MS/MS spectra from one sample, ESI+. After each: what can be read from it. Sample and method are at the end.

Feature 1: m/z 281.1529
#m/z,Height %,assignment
107.0490,100,C7H7O+
133.0646,88,C9H9O+
147.0802,50,C10H11O+
187.1116,40,C13H15O+ loss of C6H6O
281.1530,12,C19H21O2+ (precursor)
121.0646,10,C8H9O+
161.0960,7,C11H13O+
145.0646,5,C10H9O+
173.0959,4,C12H13O+
134.0679,4,
108.0523,3,
188.1149,3,
105.0698,3,
148.0836,2,
-> Ion formula C19H21O2+; adduct and structure open. Estimated probability 0.98. Retention 3.3 min.

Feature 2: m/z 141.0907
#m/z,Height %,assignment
113.0961,100,C7H13O+ loss of CO
95.0854,87,C7H11+ loss of CH2O2
81.0700,57,C6H9+ loss of C2H4O2
57.0340,50,C3H5O+ loss of C5H8O
97.0647,41,C6H9O+ loss of C2H4O
74.0968,33,
95.0492,31,C6H7O+ loss of C2H6O
67.0545,29,C5H7+ loss of C3H6O2
113.9637,28,
72.9374,25,
118.9673,22,
141.0910,21,C8H13O2+ (precursor)
85.0286,19,C4H5O2+ loss of C4H8
71.0495,19,C4H7O+ loss of C4H6O
-> Ion formula C8H13O2+; adduct and structure open. Estimated probability 0.99. Retention 3.5 min.

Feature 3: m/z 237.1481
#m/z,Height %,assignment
139.0753,100,C8H11O2+ loss of C6H10O
237.1471,97,C14H21O3+ (precursor)
151.0754,58,C9H11O2+ loss of C5H10O
99.0803,35,C6H11O+
219.1385,29,C14H19O2+ loss of H2O
123.0802,26,C8H11O+
149.0958,21,C10H13O+ loss of C4H8O2
127.1117,21,C8H15O+
71.0495,18,C4H7O+
95.0853,18,C7H11+
109.0649,17,C7H9O+
191.1430,16,C13H19O+ loss of CH2O2
141.0907,16,C8H13O2+ loss of C6H8O
121.0650,13,C8H9O+
-> Ion formula C14H21O3+; adduct and structure open. Estimated probability 1.00. Retention 3.7 min.

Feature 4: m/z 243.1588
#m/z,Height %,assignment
123.1168,100,C9H15+
81.0700,60,C6H9+
187.1327,45,C10H19O3+ loss of C3H4O
133.1010,39,C10H13+
243.1579,34,C13H23O4+ (precursor)
83.0856,26,C6H11+
67.0545,15,C5H7+
93.0700,14,C7H9+
57.0340,13,C3H5O+
151.1120,9,C10H15O+ loss of C3H8O3
109.1010,9,C8H13+
71.0494,8,C4H7O+
59.0496,8,C3H7O+
111.0803,7,C7H11O+
-> Ion C13H23O4+, likely [M+H]+ of C13H22O4; structure open. Estimated probability 0.96. Retention 3.5 min.

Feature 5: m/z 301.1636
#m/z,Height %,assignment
121.1011,100,C9H13+
245.1382,98,C12H21O5+ loss of C3H4O
163.1118,68,C11H15O+
93.0698,59,C7H9+
139.1115,50,C9H15O+
301.1642,48,C15H25O6+ (precursor)
135.1166,38,C10H15+
145.1011,37,C11H13+
227.1278,37,C12H19O4+ loss of C3H6O2
121.0645,31,C8H9O+
95.0854,25,C7H11+
79.0543,23,C6H7+
139.0754,21,C8H11O2+
81.0701,20,C6H9+
-> Ion formula C15H25O6+; adduct and structure open. Estimated probability 0.99. Retention 3.2 min.

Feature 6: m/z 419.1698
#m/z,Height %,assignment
167.0702,100,C9H11O3+
161.0597,37,C10H9O2+
193.0860,19,C11H13O3+
401.1588,12,C22H25O7+ loss of H2O
133.0648,10,C9H9O+
168.0735,7,
253.1069,6,C13H17O5+
105.0698,5,C8H9+
207.0656,4,
-> Ion C22H27O8+, likely [M+H]+ of C22H26O8; structure open. Estimated probability 0.96. Retention 3.3 min.
Ranked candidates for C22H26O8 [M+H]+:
  3,4-bis[(4-hydroxy-3,5-dimethoxyphenyl)methyl]oxolan-2-one, COc1cc(CC2COC(=O)C2Cc2cc(OC)c(O)c(OC)c2)cc(OC)c1O (in silico) (0.11)
  other (0.89)

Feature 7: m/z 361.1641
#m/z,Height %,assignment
181.0857,100,C10H13O3+
189.0906,82,C12H13O2+
167.0705,69,C9H11O3+
361.1622,49,C20H25O6+ (precursor)
161.0600,32,C10H9O2+
163.0390,26,C9H7O3+
285.1127,26,C17H17O4+ loss of C3H8O2
157.0649,23,C11H9O+
137.0594,20,C8H9O2+
107.0492,11,C7H7O+
121.0650,11,C8H9O+
317.1381,10,C18H21O5+ loss of C2H4O
315.1227,10,C18H19O5+ loss of C2H6O
131.0851,10,C10H11+
-> Ion formula C20H25O6+; adduct and structure open. Estimated probability 1.00. Retention 3.5 min.

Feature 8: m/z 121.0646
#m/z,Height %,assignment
121.0647,100,C8H9O+ (precursor)
93.0698,49,C7H9+ loss of CO
103.0542,31,C8H7+ loss of H2O
91.0542,29,C7H7+ loss of CH2O
95.0491,6,C6H7O+ loss of C2H2
79.0544,6,C6H7+ loss of C2H2O
53.0391,5,C4H5+ loss of C4H4O
105.0697,4,
94.0732,2,
92.0575,2,
55.0183,1,
104.0575,1,
97.0074,1,
55.0546,1,
-> Ion formula C8H9O+; adduct and structure open. Estimated probability 1.00. Retention 3.3 min.

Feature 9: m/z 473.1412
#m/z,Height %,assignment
473.1417,100,C22H26NaO10+ (precursor)
248.0652,92,C11H13NaO5+•
217.0471,11,C10H10NaO4+
231.0631,11,C11H12NaO4+
443.1310,10,C21H24NaO9+ loss of CH2O
249.0703,9,
218.0552,8,
247.0556,7,
272.7247,7,
391.9959,6,
154.2032,6,
102.8887,6,
-> Ion formula C22H26NaO10+; adduct and structure open. Likely class: Organooxygen compounds. Estimated probability 0.99. Retention 3.3 min.

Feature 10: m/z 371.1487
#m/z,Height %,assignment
167.0703,100,C9H11O3+
191.0700,46,C11H11O3+
175.0748,41,C11H11O2+
339.1212,9,
307.0950,9,
321.1115,7,C20H17O4+ loss of CH6O2
293.1175,7,C19H17O3+ loss of C2H6O3
109.0641,6,C7H9O+
137.0594,5,C8H9O2+
81.0700,5,C6H9+
88.0250,5,
80.0978,4,
-> Ion formula C21H23O6+; adduct and structure open. Estimated probability 0.98. Retention 3.5 min.

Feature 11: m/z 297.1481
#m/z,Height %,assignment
133.0647,100,C9H9O+
107.0491,44,C7H7O+
105.0698,6,C8H9+
134.0680,5,
191.1064,4,C12H15O2+
177.0906,4,
237.0916,3,
-> Ion formula C19H21O3+; adduct and structure open. Estimated probability 1.00. Retention 3.4 min.

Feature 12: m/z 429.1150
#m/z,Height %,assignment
429.1154,100,C20H22NaO9+ (precursor)
204.0391,70,C9H9NaO4+•
217.0480,32,
231.0629,27,C11H12NaO4+
176.0442,22,C8H9NaO3+•
248.0648,7,C11H13NaO5+•
219.0618,6,C10H12NaO4+
247.0572,6,C11H12NaO5+
177.0521,5,C8H10NaO3+
401.1228,5,
192.0399,4,
280.0554,4,
95.0856,4,C7H11+
64.9336,3,
-> Ion C20H22NaO9+, likely [M+Na]+ of C20H22O9; structure open. Estimated probability 0.98. Retention 3.7 min.
Ranked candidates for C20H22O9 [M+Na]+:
  COc1cc(C(=O)C(CO)Oc2c(OC)cc(C=O)cc2OC)cc(OC)c1O (in silico) (0.15)
  other (0.85)

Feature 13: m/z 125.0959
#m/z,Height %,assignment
125.0960,100,C8H13O+ (precursor)
55.0547,60,C4H7+ loss of C4H6O
81.0700,38,C6H9+ loss of C2H4O
97.1011,33,C7H13+ loss of CO
79.0544,23,C6H7+ loss of C2H6O
107.0854,20,C8H11+ loss of H2O
69.0701,17,C5H9+ loss of C3H4O
67.0545,15,C5H7+ loss of C3H6O
83.0492,12,C5H7O+ loss of C3H6
84.9597,12,
55.0183,12,C3H3O+ loss of C5H10
69.0338,10,C4H5O+ loss of C4H8
83.0856,7,C6H11+ loss of C2H2O
97.0647,7,C6H9O+ loss of C2H4
-> Ion formula C8H13O+; adduct and structure open. Estimated probability 1.00. Retention 3.2 min.

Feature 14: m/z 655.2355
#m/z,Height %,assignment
205.0470,100,C9H10NaO4+
232.0703,23,C11H13NaO4+•
429.1537,20,C23H25O8+
415.1364,16,C20H24NaO8+
218.0555,15,C10H11NaO4+•
655.2369,7,C32H40NaO13+ (precursor)
249.0743,6,
245.0777,5,C12H14NaO4+
100.9985,3,
67.9059,3,
-> Ion C32H40NaO13+, likely [M+Na]+ of C32H40O13; structure open. Estimated probability 0.98. Retention 3.5 min.
Ranked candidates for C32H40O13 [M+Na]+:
  COc1cc(C(O)C(CO)Oc2c(OC)cc(C(O)C(CO)Oc3c(OC)cc(C=CCO)cc3OC)cc2OC)ccc1O (in silico) (0.08)
  COc1cc(C(O)C(CO)Oc2c(OC)cc(C=CCO)cc2OC)ccc1OC(CO)C(O)c1cc(OC)c(O)c(OC)c1 (in silico) (0.03)
  other (0.89)

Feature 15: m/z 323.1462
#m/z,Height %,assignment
323.1458,100,C15H24NaO6+ (precursor)
111.0805,8,C7H11O+
135.0804,8,C9H11O+
153.0911,8,C9H13O2+
287.1638,7,
123.0806,7,C8H11O+
305.1730,6,
165.0914,5,C10H13O2+
123.0435,5,C7H7O2+
305.2089,5,
269.8576,5,
93.0699,4,C7H9+
182.9958,4,
95.0856,4,C7H11+
-> Ion formula C15H24NaO6+; adduct and structure open. Another ion of the same compound would help confirm this. Estimated probability 0.93. Retention 3.6 min.

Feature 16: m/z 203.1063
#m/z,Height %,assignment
203.1065,100,C13H15O2+ (precursor)
171.0804,46,C12H11O+ loss of CH4O
143.0854,35,C11H11+ loss of C2H4O2
175.0753,32,C11H11O2+ loss of C2H4
188.0829,24,C12H12O2+•
174.0675,21,C11H10O2+•
128.0619,13,C10H8+•
160.0516,6,C10H8O2+•
145.1013,4,C11H13+ loss of C2H2O2
157.1016,4,C12H13+ loss of CH2O2
161.0596,4,C10H9O2+ loss of C3H6
185.0963,3,C13H13O+ loss of H2O
172.0867,3,
162.0664,2,
-> Ion formula C13H15O2+; adduct and structure open. Estimated probability 1.00. Retention 3.1 min.

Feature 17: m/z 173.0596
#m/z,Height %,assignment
173.0597,100,C11H9O2+ (precursor)
145.0647,84,C10H9O+ loss of CO
117.0698,73,C9H9+ loss of C2O2
115.0542,65,C9H7+ loss of C2H2O2
103.0542,23,C8H7+ loss of C3H2O2
155.0603,11,
91.0541,7,C7H7+ loss of C4H2O2
130.0411,5,
161.0599,4,
131.0853,4,
146.0683,4,
145.1013,4,
118.0731,3,
131.0490,3,
-> Ion formula C11H9O2+; adduct and structure open. Estimated probability 1.00. Retention 3.2 min.

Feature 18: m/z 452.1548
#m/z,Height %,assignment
185.0807,100,C9H13O4+
153.0547,31,C8H9O3+
268.0816,16,C12H14NO6+
124.0392,13,C6H6NO2+
316.1308,7,
186.0843,3,
125.0599,3,
250.0722,2,
167.0703,2,
154.0624,2,
106.0290,2,
-> Ion C21H26NO10+, likely [M+H]+ of C21H25NO10; structure open. Estimated probability 0.90. Retention 3.1 min.
Ranked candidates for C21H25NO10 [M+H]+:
  COc1cc(OC2OC(COC(=O)c3cccnc3)C(O)C(O)C2O)cc(OC)c1OC (in silico) (0.22)
  other (0.78)

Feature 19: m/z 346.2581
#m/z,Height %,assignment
60.0448,100,C2H6NO+
130.1226,33,C7H16NO+
125.0959,27,C8H13O+
211.1321,15,
107.0854,14,C8H11+
184.1331,13,C10H18NO2+
160.1334,13,C8H18NO2+
81.0701,11,C6H9+
163.1121,10,C11H15O+
346.2591,10,C18H36NO5+ (precursor)
97.1011,8,C7H13+
95.0852,8,C7H11+
99.0438,8,C5H7O2+
111.0439,8,C6H7O2+
-> Ion C18H36NO5+, likely [M+H]+ of C18H35NO5; structure open. Estimated probability 0.79. Retention 3.7 min.

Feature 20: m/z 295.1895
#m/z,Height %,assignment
125.0958,100,C8H13O+
99.0441,70,C5H7O2+
295.1878,63,C17H27O4+ (precursor)
151.0388,59,C8H7O3+
135.0805,58,C9H11O+
125.0599,55,C7H9O2+
133.1012,48,C10H13+
119.0856,47,C9H11+
93.0700,47,C7H9+
237.0905,46,
81.0336,44,C5H5O+
173.1321,27,C13H17+
109.1012,26,C8H13+
71.0493,25,C4H7O+
-> Ion C17H27O4+, likely [M+H]+ of C17H26O4; structure open. Estimated probability 0.90. Retention 3.3 min.

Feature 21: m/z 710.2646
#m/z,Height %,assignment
181.0493,100,C9H9O4+
137.0596,16,C8H9O2+
167.0706,16,C9H11O3+
199.0602,4,C9H11O5+
673.9671,4,
561.6434,4,
211.1046,4,
203.8442,3,
120.1358,3,
155.0696,3,
91.9627,3,
-> Ion C33H44NO16+, likely [M+NH4]+ of C33H40O16; structure open. Likely class: Tannins. Estimated probability 0.96. Retention 3.0 min.

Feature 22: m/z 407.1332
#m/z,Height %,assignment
208.0729,100,C11H12O4+•
181.0493,84,C9H9O4+
226.0834,42,C11H14O5+•
165.0548,32,C9H9O3+
225.0761,23,C11H13O5+
180.0779,19,C10H12O3+•
137.0596,15,C8H9O2+
153.0547,15,C8H9O3+
207.0644,11,C11H11O4+
193.0492,10,C10H9O4+
166.0624,10,
133.0649,6,C9H9O+
389.1938,6,
123.0437,6,C7H7O2+
-> Ion C20H23O9+, likely [M+H]+ of C20H22O9; structure open. Estimated probability 0.97. Retention 3.7 min.
Ranked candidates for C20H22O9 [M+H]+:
  COc1cc(C(=O)C(CO)Oc2c(OC)cc(C=O)cc2OC)cc(OC)c1O (in silico) (0.13)
  other (0.87)

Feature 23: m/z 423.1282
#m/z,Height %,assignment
181.0494,100,C9H9O4+
208.0729,83,C11H12O4+•
226.0833,48,C11H14O5+•
197.0444,33,C9H9O5+
165.0546,33,C9H9O3+
180.0780,29,C10H12O3+•
207.0649,21,C11H11O4+
225.0757,19,C11H13O5+
137.0596,17,C8H9O2+
153.0542,15,C8H9O3+
193.0497,14,C10H9O4+
155.0699,12,C8H11O3+
111.0443,9,C6H7O2+
197.0808,8,C10H13O4+
-> Ion C20H23O10+, likely [M+H]+ of C20H22O10; structure open. Estimated probability 0.98. Retention 3.3 min.
Ranked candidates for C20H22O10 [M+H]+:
  COc1cc(C(=O)C(CO)Oc2c(OC)cc(C(=O)O)cc2OC)cc(OC)c1O (0.47)
  other (0.53)

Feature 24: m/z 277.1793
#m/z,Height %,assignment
125.0597,100,C7H9O2+
109.1011,64,C8H13+
277.1793,64,C17H25O3+ (precursor)
137.0961,28,C9H13O+
259.1679,24,
147.1170,22,C11H15+
133.1012,22,C10H13+
135.0802,16,C9H11O+
97.0648,16,C6H9O+
107.0854,15,C8H11+
145.1007,15,C11H13+
93.0697,14,C7H9+
69.0702,13,C5H9+
123.0807,13,C8H11O+
-> Ion formula C17H25O3+; adduct and structure open. Estimated probability 1.00. Retention 3.5 min.

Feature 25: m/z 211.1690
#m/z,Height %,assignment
109.1011,100,C8H13+
135.1167,95,C10H15+ loss of C3H8O2
95.0854,38,C7H11+
107.0855,33,C8H11+
119.0855,31,
133.1010,29,C10H13+ loss of C3H10O2
175.1481,27,C13H19+ loss of 2 H2O
193.1588,25,C13H21O+ loss of H2O
137.0961,21,C9H13O+ loss of C4H10O
81.0701,18,C6H9+
109.0651,17,C7H9O+
121.1011,17,C9H13+ loss of C4H10O2
151.1484,17,C11H19+ loss of C2H4O2
123.0804,16,C8H11O+ loss of C5H12O
-> Ion formula C13H23O2+; adduct and structure open. Estimated probability 1.00. Retention 3.6 min.

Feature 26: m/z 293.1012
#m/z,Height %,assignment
293.1030,100,C15H17O6+ (precursor)
221.0809,92,C12H13O4+ loss of C3H4O2
149.0961,55,C10H13O+
275.0904,48,C15H15O5+ loss of H2O
183.0655,43,C9H11O4+
278.0780,32,C14H14O6+•
206.0581,30,C11H10O4+•
247.0967,29,C14H15O4+ loss of CH2O2
163.1120,24,C11H15O+
249.0756,23,C13H13O5+ loss of C2H4O
168.0419,23,C8H8O4+•
125.0596,22,C7H9O2+
181.0493,22,C9H9O4+
107.0856,22,C8H11+
-> Ion formula C15H17O6+; adduct and structure open. Estimated probability 0.96. Retention 3.4 min.

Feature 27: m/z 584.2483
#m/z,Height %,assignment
124.0393,100,C6H6NO2+
268.0811,73,C12H14NO6+
107.0490,48,C7H7O+
106.0286,30,C6H4NO+
286.0931,13,
250.0707,8,C12H12NO5+
127.0389,8,C6H7O3+
85.0285,8,C4H5O2+
109.0285,7,C6H5O2+
133.0650,6,C9H9O+
187.1117,6,C13H15O+
81.0334,5,C5H5O+
269.0860,3,
69.0336,2,
-> Ion formula C31H38NO10+; adduct and structure open. Estimated probability 0.98. Retention 3.6 min.

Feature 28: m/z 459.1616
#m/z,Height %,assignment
232.0706,100,C11H13NaO4+•
459.1637,64,C22H28NaO9+ (precursor)
233.0761,12,
217.0470,7,C10H10NaO4+
-> Ion C22H28NaO9+, likely [M+Na]+ of C22H28O9; structure open. Estimated probability 0.97. Retention 3.3 min.
Ranked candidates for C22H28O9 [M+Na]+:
  COc1cc(C(O)C(CO)Oc2c(OC)cc(C=CCO)cc2OC)cc(OC)c1O (0.49)
  other (0.51)

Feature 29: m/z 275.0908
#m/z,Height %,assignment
107.0491,100,C7H7O+
169.0495,16,C8H9O4+
275.0912,12,C15H15O5+ (precursor)
247.0961,7,C14H15O4+ loss of CO
189.1274,4,
108.0524,4,
232.0730,4,
217.0501,3,
-> Ion formula C15H15O5+; adduct and structure open. Estimated probability 1.00. Retention 3.4 min.

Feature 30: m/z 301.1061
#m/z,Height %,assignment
301.1066,100,C17H17O5+ (precursor)
241.0867,24,C15H13O3+ loss of C2H4O2
177.0546,13,C10H9O3+
153.0699,10,C12H9+
181.0646,10,C13H9O+
121.0646,10,C8H9O+
226.0623,8,C14H10O3+•
198.0672,8,C13H10O2+•
181.0501,7,C9H9O4+
258.9280,7,
95.0855,7,C7H11+
213.0899,6,
213.7744,6,
244.2294,6,
-> Ion formula C17H17O5+; adduct and structure open. Estimated probability 0.91. Retention 3.6 min.
Ranked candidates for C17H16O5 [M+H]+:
  COc1cc(C=Cc2cc(C=O)c(O)c(OC)c2)ccc1O (0.13)
  other (0.87)

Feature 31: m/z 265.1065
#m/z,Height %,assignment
173.0597,100,C11H9O2+ loss of C3H8O3
205.0859,61,C12H13O3+ loss of C2H4O2
145.0648,45,C10H9O+
190.0623,41,C11H10O3+•
217.0858,35,C13H13O3+ loss of CH4O2
117.0698,15,C9H9+
203.0701,11,C12H11O3+ loss of C2H6O2
207.1016,6,C12H15O3+ loss of C2H2O2
99.0438,5,C5H7O2+
174.0628,5,
206.0898,4,
187.0751,4,
103.0542,4,
147.0803,4,
-> Ion formula C14H17O5+; adduct and structure open. Estimated probability 1.00. Retention 3.2 min.

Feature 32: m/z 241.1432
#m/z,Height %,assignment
241.1426,100,C13H21O4+ (precursor)
139.1115,51,C9H15O+
121.1012,48,C9H13+
203.1277,32,C10H19O4+ loss of C3H2
81.0700,27,C6H9+
93.0698,20,C7H9+
69.0703,19,C5H9+
95.0855,15,C7H11+
97.0647,13,C6H9O+
79.0543,10,C6H7+
67.0547,9,C5H7+
125.0958,9,C8H13O+
149.0962,9,C10H13O+ loss of C3H8O3
97.1014,5,C7H13+
-> Ion formula C13H21O4+; adduct and structure open. Estimated probability 0.99. Retention 3.5 min.

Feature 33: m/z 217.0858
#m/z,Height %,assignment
217.0860,100,C13H13O3+ (precursor)
156.0569,41,C11H8O+•
202.0623,21,C12H10O3+•
184.0519,10,C12H8O2+•
128.0621,2,
173.0599,2,C11H9O2+ loss of C2H4O
203.0662,2,
157.0622,1,
174.0674,1,
189.1281,1,
-> Ion formula C13H13O3+; adduct and structure open. Estimated probability 1.00. Retention 3.2 min.

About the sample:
Source: Homo sapiens
Mass spectrometer: Q Exactive
Sample metadata: material: stool; method: C18 reverse phase, positive mode, Q Exactive; extract: ethanol-water (9:1); time: visit 2; treatment: sleep restriction/sleep loss
Data set: ONR Primary - Stool
Tags: metabolomics, GNPS, Humans, Sleep
Accession: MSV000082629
